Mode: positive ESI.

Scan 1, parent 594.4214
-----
{81.070, 0.35} [C6H9+]
{83.049, 1.00} [C5H7O+]
{87.044, 0.27} [C4H7O2+]
{101.060, 0.17} [C5H9O2+]
{127.075, 0.78} [C7H11O2+]
{129.091, 0.20} [C7H13O2+]
{141.091, 0.26} [C8H13O2+]
{159.102, 0.13} [C8H15O3+]
{210.185, 0.23} [C13H24NO+]
{385.243, 0.19} [C17H37O9+]
-----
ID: The ion is C30H60NO10+. RT = 9.0 min

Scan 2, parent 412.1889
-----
{131.049, 0.15} [C9H7O+]
{135.080, 0.03}
{167.026, 1.00} [C9H8ClO+]
{185.036, 0.30} [C9H10ClO2+]
{227.083, 0.64} [C12H16ClO2+]
-----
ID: C21H31ClNO5+; most likely C21H27ClO5 as [M+NH4]+. No structure assigned. RT = 9.1 min.
Ranked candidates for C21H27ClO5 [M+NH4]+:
CC(C)(c1ccc(OCC(O)CO)cc1)c1ccc(OCC(O)CCl)cc1, p=0.21
not listed, p=0.79

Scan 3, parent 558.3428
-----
{84.081, 0.09} [C5H10N+]
{102.091, 0.26} [C5H12NO+]
{135.080, 0.06} [C9H11O+]
{161.096, 0.03} [C11H13O+]
{173.096, 0.12} [C12H13O+]
{191.106, 0.04} [C12H15O2+]
{356.222, 0.02} [C22H30NO3+]
{386.232, 0.03} [C23H32NO4+]
{540.332, 0.02} [C32H46NO6+]
{558.342, 1.00} [precursor]
-----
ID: C32H48NO7+; most likely C32H47NO7 as [M+H]+. No structure assigned. Class: Benzene and substituted derivatives. RT = 9.1 min

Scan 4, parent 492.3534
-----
{75.044, 0.16} [C3H7O2+]
{107.085, 0.33} [C8H11+]
{115.075, 0.35} [C6H11O2+]
{117.091, 1.00} [C6H13O2+]
{127.112, 0.17} [C8H15O+]
{133.086, 0.23} [C6H13O3+]
{133.101, 0.22} [C10H13+]
{151.112, 0.26} [C10H15O+]
{175.133, 0.35} [C9H19O3+]
{307.211, 0.21} [C15H31O6+]
-----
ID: C25H50NO8+; most likely C25H46O8 as [M+NH4]+. No structure assigned. RT = 9.1 min

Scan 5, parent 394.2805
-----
{75.044, 0.82} [C3H7O2+]
{97.065, 0.19} [C6H9O+]
{99.081, 0.15} [C6H11O+]
{113.060, 0.21} [C6H9O2+]
{115.075, 0.52} [C6H11O2+]
{117.091, 0.35} [C6H13O2+]
{133.086, 1.00} [C6H13O3+]
{173.117, 0.49} [C9H17O3+]
{191.128, 0.49} [C9H19O4+]
{229.143, 0.12}
-----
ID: C19H40NO7+; most likely C19H36O7 as [M+NH4]+. No structure assigned. RT = 9.2 min

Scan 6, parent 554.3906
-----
{75.044, 0.09} [C3H7O2+]
{81.070, 0.10} [C6H9+]
{102.091, 0.40}
{115.075, 0.28} [C6H11O2+]
{117.091, 1.00} [C6H13O2+]
{133.086, 0.12} [C6H13O3+]
{173.096, 0.09} [C12H13O+]
{175.133, 0.39} [C9H19O3+]
{213.148, 0.11} [C12H21O3+]
{484.305, 0.51}
-----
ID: The ion is C27H56NO10+. RT = 9.3 min

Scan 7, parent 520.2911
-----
{81.070, 0.14} [C6H9+]
{127.075, 0.12} [C7H11O2+]
{133.065, 0.15} [C9H9O+]
{135.080, 0.66} [C9H11O+]
{161.096, 0.06} [C11H13O+]
{173.096, 0.29} [C12H13O+]
{191.106, 0.21} [C12H15O2+]
{201.112, 0.11} [C10H17O4+]
{209.117, 1.00} [C12H17O3+]
{335.185, 0.16} [C19H27O5+]
-----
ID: C28H42NO8+; most likely C28H38O8 as [M+NH4]+. No structure assigned. RT = 9.3 min

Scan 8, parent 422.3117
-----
{75.044, 0.18} [C3H7O2+]
{99.080, 0.11} [C6H11O+]
{115.075, 0.45} [C6H11O2+]
{117.091, 1.00} [C6H13O2+]
{133.086, 0.27} [C6H13O3+]
{173.117, 0.12} [C9H17O3+]
{175.133, 0.30} [C9H19O3+]
{191.128, 0.11} [C9H19O4+]
{249.170, 0.09} [C12H25O5+]
{307.211, 0.31} [C15H31O6+]
-----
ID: C21H44NO7+; most likely C21H40O7 as [M+NH4]+. No structure assigned. RT = 9.3 min

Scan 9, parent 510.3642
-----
{75.044, 0.43} [C3H7O2+]
{115.075, 0.68} [C6H11O2+]
{117.091, 1.00} [C6H13O2+]
{133.086, 0.59} [C6H13O3+]
{173.117, 0.25} [C9H17O3+]
{175.133, 0.28} [C9H19O3+]
{191.127, 0.21} [C9H19O4+]
{249.169, 0.20} [C12H25O5+]
{307.211, 0.26} [C15H31O6+]
{361.165, 0.25}
-----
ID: C25H52NO9+; most likely C25H48O9 as [M+NH4]+. No structure assigned. RT = 9.4 min

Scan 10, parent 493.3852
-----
{75.044, 0.57} [C3H7O2+]
{115.075, 0.56} [C6H11O2+]
{117.091, 0.90} [C6H13O2+]
{133.086, 0.82}
{191.128, 0.30} [C9H19O4+]
{210.185, 1.00} [C13H24NO+]
{228.196, 0.60} [C13H26NO2+]
{249.170, 0.28} [C12H25O5+]
{267.180, 0.76} [C12H27O6+]
{476.358, 0.37} [C25H50NO7+]
-----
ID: Ion formula probably C25H53N2O7+. Another ion of the same compound would help confirm this. RT = 9.5 min

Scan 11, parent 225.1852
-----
{81.070, 0.36} [C6H9+]
{95.085, 0.92} [C7H11+]
{109.065, 0.74} [C7H9O+]
{109.101, 0.97} [C8H13+]
{123.080, 1.00} [C8H11O+]
{123.117, 0.33} [C9H15+]
{137.096, 0.88} [C9H13O+]
{151.112, 0.61} [C10H15O+]
{189.164, 0.28} [C14H21+]
{207.174, 0.27} [C14H23O+]
-----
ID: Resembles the [M+H-H2O]+ spectrum of 12-Hydroxy lauric acid (O=C(O)CCCCCCCCCCCO, m/z 199.1693); the precursor differs by +C2H2. Ion formula C14H25O2+. Likely change: C2H2 more (two carbons and a double bond). Treat the relationship as a lead only. RT = 9.6 min

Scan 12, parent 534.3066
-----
{95.085, 0.16} [C7H11+]
{107.049, 0.05} [C7H7O+]
{133.065, 0.14} [C9H9O+]
{135.080, 0.75} [C9H11O+]
{161.096, 0.09} [C11H13O+]
{173.096, 0.32} [C12H13O+]
{191.106, 0.24} [C12H15O2+]
{209.117, 1.00} [C12H17O3+]
{215.128, 0.13} [C11H19O4+]
{349.201, 0.16} [C20H29O5+]
-----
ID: C29H44NO8+; most likely C29H40O8 as [M+NH4]+. No structure assigned. Class: Benzene and substituted derivatives. RT = 9.6 min

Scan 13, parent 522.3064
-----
{115.075, 0.08} [C6H11O2+]
{135.080, 0.70} [C9H11O+]
{147.101, 0.06} [C7H15O3+]
{161.096, 0.07} [C11H13O+]
{173.096, 0.28} [C12H13O+]
{191.107, 0.07} [C12H15O2+]
{209.117, 1.00} [C12H17O3+]
{247.133, 0.11} [C15H19O3+]
{249.148, 0.04} [C15H21O3+]
{265.143, 0.04} [C15H21O4+]
-----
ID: C28H44NO8+; most likely C28H40O8 as [M+NH4]+. No structure assigned. Class: Benzene and substituted derivatives. RT = 9.6 min

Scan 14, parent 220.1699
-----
{91.054, 0.03}
{119.049, 0.94} [C8H7O+]
{164.107, 0.03}
{174.135, 0.03}
{179.107, 0.05}
{202.131, 0.05}
{220.170, 1.00} [precursor]
-----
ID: The ion is C14H22NO+. Class: Benzene and substituted derivatives. RT = 9.7 min

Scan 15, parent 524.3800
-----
{75.044, 0.21} [C3H7O2+]
{97.065, 0.10} [C6H9O+]
{115.075, 0.42} [C6H11O2+]
{117.091, 1.00} [C6H13O2+]
{133.086, 0.32} [C6H13O3+]
{173.117, 0.12} [C9H17O3+]
{175.133, 0.37} [C9H19O3+]
{191.128, 0.10} [C9H19O4+]
{241.180, 0.12} [C14H25O3+]
{307.211, 0.18} [C15H31O6+]
-----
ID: C26H54NO9+; most likely C26H50O9 as [M+NH4]+. No structure assigned. RT = 9.7 min

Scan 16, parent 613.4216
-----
{81.070, 0.07} [C6H9+]
{83.049, 0.13} [C5H7O+]
{84.081, 0.06} [C5H10N+]
{102.091, 0.26} [C5H12NO+]
{117.091, 0.05} [C6H13O2+]
{127.075, 0.08} [C7H11O2+]
{173.096, 0.10} [C12H13O+]
{236.165, 0.05} [C14H22NO2+]
{386.232, 0.07} [C23H32NO4+]
{613.423, 1.00} [precursor]
-----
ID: The ion is C36H57N2O6+. Class: Benzene and substituted derivatives. RT = 9.7 min

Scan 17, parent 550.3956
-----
{75.044, 0.14} [C3H7O2+]
{93.070, 0.62} [C7H9+]
{99.080, 0.11} [C6H11O+]
{115.075, 0.44} [C6H11O2+]
{117.091, 1.00} [C6H13O2+]
{133.086, 0.20} [C6H13O3+]
{133.101, 0.83} [C10H13+]
{151.112, 0.50} [C10H15O+]
{175.133, 0.38} [C9H19O3+]
{233.174, 0.11} [C12H25O4+]
-----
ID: C28H56NO9+; most likely C28H52O9 as [M+NH4]+. No structure assigned. RT = 9.7 min

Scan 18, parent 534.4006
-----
{75.044, 0.36} [C3H7O2+]
{97.065, 0.16} [C6H9O+]
{115.075, 0.51} [C6H11O2+]
{117.091, 1.00} [C6H13O2+]
{133.086, 0.44}
{173.117, 0.14} [C9H17O3+]
{175.133, 0.29} [C9H19O3+]
{210.185, 0.42} [C13H24NO+]
{228.196, 0.14} [C13H26NO2+]
{325.222, 0.16} [C15H33O7+]
-----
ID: The ion is C28H56NO8+. RT = 9.8 min

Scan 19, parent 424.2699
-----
{95.086, 0.18} [C7H11+]
{135.080, 0.24} [C9H11O+]
{141.091, 0.08} [C8H13O2+]
{159.102, 0.09} [C8H15O3+]
{161.096, 0.12} [C11H13O+]
{173.096, 0.70} [C12H13O+]
{191.107, 0.22} [C12H15O2+]
{197.117, 0.08} [C11H17O3+]
{331.190, 0.35} [C20H27O4+]
{349.201, 1.00} [C20H29O5+]
-----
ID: The ion is C23H38NO6+. RT = 9.8 min

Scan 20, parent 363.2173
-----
{109.101, 0.46} [C8H13+]
{119.086, 0.16} [C9H11+]
{135.080, 0.84} [C9H11O+]
{147.080, 0.16} [C10H11O+]
{161.096, 0.32} [C11H13O+]
{173.096, 1.00} [C12H13O+]
{173.117, 0.25} [C9H17O3+]
{191.107, 0.36} [C12H15O2+]
{229.143, 0.26} [C12H21O4+]
{363.216, 0.17} [precursor]
-----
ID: The ion is C21H31O5+. RT = 9.8 min

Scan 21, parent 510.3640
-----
{75.044, 0.20} [C3H7O2+]
{97.065, 0.09} [C6H9O+]
{113.060, 0.09} [C6H9O2+]
{115.075, 0.38} [C6H11O2+]
{117.091, 1.00} [C6H13O2+]
{133.086, 0.26} [C6H13O3+]
{173.117, 0.12} [C9H17O3+]
{175.133, 0.36} [C9H19O3+]
{191.128, 0.09} [C9H19O4+]
{307.211, 0.14} [C15H31O6+]
-----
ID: C25H52NO9+; most likely C25H48O9 as [M+NH4]+. No structure assigned. RT = 9.9 min

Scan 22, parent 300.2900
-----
{85.101, 0.03} [C6H13+]
{104.071, 0.27} [C4H10NO2+]
{109.101, 0.03} [C8H13+]
{139.112, 0.04} [C9H15O+]
{156.138, 0.05} [C9H18NO+]
{172.133, 0.02} [C9H18NO2+]
{173.117, 0.03}
{244.264, 0.03} [C15H34NO+]
{282.279, 0.07} [C18H36NO+]
{300.290, 1.00} [precursor]
-----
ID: C18H38NO2+; most likely C18H37NO2 as [M+H]+. No structure assigned. RT = 10.0 min

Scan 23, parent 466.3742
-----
{75.044, 0.59} [C3H7O2+]
{81.070, 0.26} [C6H9+]
{83.086, 0.27} [C6H11+]
{95.086, 0.78} [C7H11+]
{109.101, 0.72} [C8H13+]
{115.075, 0.54} [C6H11O2+]
{117.091, 1.00} [C6H13O2+]
{133.086, 0.84}
{183.174, 0.71} [C12H23O+]
{267.180, 0.78} [C12H27O6+]
-----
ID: C24H52NO7+; most likely C24H48O7 as [M+NH4]+. No structure assigned. RT = 10.0 min

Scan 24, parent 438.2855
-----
{109.101, 0.15} [C8H13+]
{135.080, 0.25} [C9H11O+]
{155.107, 0.08} [C9H15O2+]
{161.096, 0.14} [C11H13O+]
{173.096, 0.65} [C12H13O+]
{173.117, 0.14} [C9H17O3+]
{191.107, 0.26} [C12H15O2+]
{211.133, 0.09} [C12H19O3+]
{345.206, 0.31} [C21H29O4+]
{363.217, 1.00} [C21H31O5+]
-----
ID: The ion is C24H40NO6+. RT = 10.0 min

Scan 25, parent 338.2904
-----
{85.101, 0.20} [C6H13+]
{89.060, 1.00}
{107.070, 0.06} [C4H11O3+]
{133.086, 0.42}
{151.096, 0.06} [C6H15O4+]
{177.112, 0.11}
{195.122, 0.37} [C8H19O5+]
{215.201, 0.06}
{321.263, 0.40} [C17H37O5+]
-----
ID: C17H40NO5+; most likely C17H36O5 as [M+NH4]+. No structure assigned. Class: Organooxygen compounds. RT = 10.0 min.
Ranked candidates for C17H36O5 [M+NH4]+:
2-[2-[2-(2-nonoxyethoxy)ethoxy]ethoxy]ethanol, CCCCCCCCCOCCOCCOCCOCCO, p=0.34
2-[2-[2-[2-(7-methyloctoxy)ethoxy]ethoxy]ethoxy]ethanol, CC(C)CCCCCCOCCOCCOCCOCCO, p=0.06
not listed, p=0.60

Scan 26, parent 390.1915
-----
{81.070, 0.07} [C6H9+]
{95.086, 0.07} [C7H11+]
{97.065, 0.07} [C6H9O+]
{109.101, 0.06} [C8H13+]
{121.101, 0.07} [C9H13+]
{167.106, 0.08} [C10H15O2+]
{180.968, 0.09}
{186.076, 0.36} [C8H12NO4+]
{207.102, 1.00} [C12H15O3+]
{242.139, 0.10} [C12H20NO4+]
-----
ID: The ion is C21H28NO6+. RT = 10.1 min

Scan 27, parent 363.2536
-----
{81.070, 0.56} [C6H9+]
{95.086, 0.61} [C7H11+]
{97.101, 0.16} [C7H13+]
{107.085, 0.16} [C8H11+]
{135.080, 1.00} [C9H11O+]
{147.080, 0.21} [C10H11O+]
{161.096, 0.43} [C11H13O+]
{171.138, 0.23} [C10H19O2+]
{173.096, 0.75} [C12H13O+]
{191.107, 0.41} [C12H15O2+]
-----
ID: The ion is C22H35O4+. RT = 10.2 min

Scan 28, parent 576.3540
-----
{81.070, 0.06} [C6H9+]
{107.049, 0.07} [C7H7O+]
{133.065, 0.11} [C9H9O+]
{135.080, 0.79} [C9H11O+]
{161.096, 0.10} [C11H13O+]
{173.096, 0.41} [C12H13O+]
{191.107, 0.22} [C12H15O2+]
{209.117, 1.00} [C12H17O3+]
{257.175, 0.11} [C14H25O4+]
{391.248, 0.15} [C23H35O5+]
-----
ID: C32H50NO8+; most likely C32H46O8 as [M+NH4]+. No structure assigned. Class: Benzene and substituted derivatives. RT = 10.2 min.
Ranked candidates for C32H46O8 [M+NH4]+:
CC(C)(c1ccc(OCC(O)CO)cc1)c1ccc(OCC(O)COC(=O)CCCCCCCCC2CO2)cc1 (in silico), p=0.16
not listed, p=0.84

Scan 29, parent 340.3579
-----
{81.070, 0.05} [C6H9+]
{85.101, 0.04} [C6H13+]
{95.086, 0.07} [C7H11+]
{113.096, 0.05} [C7H13O+]
{155.143, 1.00} [C10H19O+]
{186.222, 0.15} [C12H28N+]
{239.128, 0.03}
{340.357, 0.46} [precursor]
-----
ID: The ion is C22H46NO+. RT = 10.2 min

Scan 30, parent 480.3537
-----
{75.044, 0.39} [C3H7O2+]
{97.065, 0.15} [C6H9O+]
{113.060, 0.16} [C6H9O2+]
{115.075, 0.52} [C6H11O2+]
{117.091, 1.00} [C6H13O2+]
{133.086, 0.64} [C6H13O3+]
{173.117, 0.15} [C9H17O3+]
{175.133, 0.28} [C9H19O3+]
{191.128, 0.18} [C9H19O4+]
{249.170, 0.27} [C12H25O5+]
-----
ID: C24H50NO8+; most likely C24H46O8 as [M+NH4]+. No structure assigned. RT = 10.3 min

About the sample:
Source given for the study: environmental samples
Acquired on: Q Exactive
Preparation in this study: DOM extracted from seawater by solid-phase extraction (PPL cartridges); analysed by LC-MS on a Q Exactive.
This injection: setting: coral reef; material: coral reef seawater dissolved organic matter; method: Q Exactive LC-MS; extract: solid-phase extraction (PPL)
Project: DOM - Curacao Coral Reef
Keywords: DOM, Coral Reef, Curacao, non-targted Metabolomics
